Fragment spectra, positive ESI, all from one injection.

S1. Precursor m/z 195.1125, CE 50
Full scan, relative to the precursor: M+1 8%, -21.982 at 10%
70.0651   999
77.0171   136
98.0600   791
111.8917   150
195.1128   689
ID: Composition C10H15N2O2+; not identified further. Confidence 0.99. RT = 0.5 min.
Peak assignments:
  m/z 195.1128 C10H15N2O2+ precursor
  m/z 98.0600 C5H8NO+ (loss of C5H7NO)
  m/z 70.0651 C4H8N+

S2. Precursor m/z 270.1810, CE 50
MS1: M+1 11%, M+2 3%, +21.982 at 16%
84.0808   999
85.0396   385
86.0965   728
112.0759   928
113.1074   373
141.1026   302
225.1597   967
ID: Composition C13H24N3O3+; not identified further. Likely class: Carboxylic acids and derivatives. Confidence 0.94. RT = 0.5 min.
Peak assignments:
  m/z 225.1597 C12H21N2O2+ (loss of CH3NO)
  m/z 141.1026 C7H13N2O+
  m/z 113.1074 C6H13N2+
  m/z 112.0759 C6H10NO+
  m/z 86.0965 C5H12N+
  m/z 85.0396 C3H5N2O+
  m/z 84.0808 C5H10N+

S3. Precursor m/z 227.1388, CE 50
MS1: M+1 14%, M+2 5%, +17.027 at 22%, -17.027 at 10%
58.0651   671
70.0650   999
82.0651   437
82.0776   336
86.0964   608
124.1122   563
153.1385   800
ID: Ion C11H19N2O3+, likely [M+H]+ of C11H18N2O3; structure open. Confidence 0.81. RT = 0.5 min.
Peak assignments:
  m/z 153.1385 C9H17N2+ (loss of C2H2O3)
  m/z 124.1122 C8H14N+
  m/z 86.0964 C5H12N+
  m/z 82.0651 C5H8N+
  m/z 70.0650 C4H8N+
  m/z 58.0651 C3H8N+

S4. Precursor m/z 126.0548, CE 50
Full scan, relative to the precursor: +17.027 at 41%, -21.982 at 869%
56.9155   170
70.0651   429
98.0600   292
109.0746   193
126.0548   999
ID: Composition C6H8NO2+; not identified further. Confidence 0.99. RT = 0.5 min.
Peak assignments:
  m/z 126.0548 C6H8NO2+ precursor
  m/z 98.0600 C5H8NO+ (loss of CO)
  m/z 70.0651 C4H8N+ (loss of C2O2)

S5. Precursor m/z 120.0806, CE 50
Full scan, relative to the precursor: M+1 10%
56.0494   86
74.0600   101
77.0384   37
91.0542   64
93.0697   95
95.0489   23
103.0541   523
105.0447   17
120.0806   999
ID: Composition C8H10N+; not identified further. Possibly formed in the source. Confidence 1.00. RT = 0.5 min.
Peak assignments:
  m/z 120.0806 C8H10N+ precursor
  m/z 103.0541 C8H7+ (loss of NH3)
  m/z 93.0697 C7H9+ (loss of HCN)
  m/z 91.0542 C7H7+ (loss of CH3N)
  m/z 77.0384 C6H5+ (loss of C2H5N)
  m/z 56.0494 C3H6N+ (loss of C5H4)

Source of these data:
Sample origin: Escherichia coli
MS platform: Thermo Orbitrap Exploris 240
Strain: clinical isolate
Time: 4 h
Treatment: untreated growth control
Material: culture supernatant
Project: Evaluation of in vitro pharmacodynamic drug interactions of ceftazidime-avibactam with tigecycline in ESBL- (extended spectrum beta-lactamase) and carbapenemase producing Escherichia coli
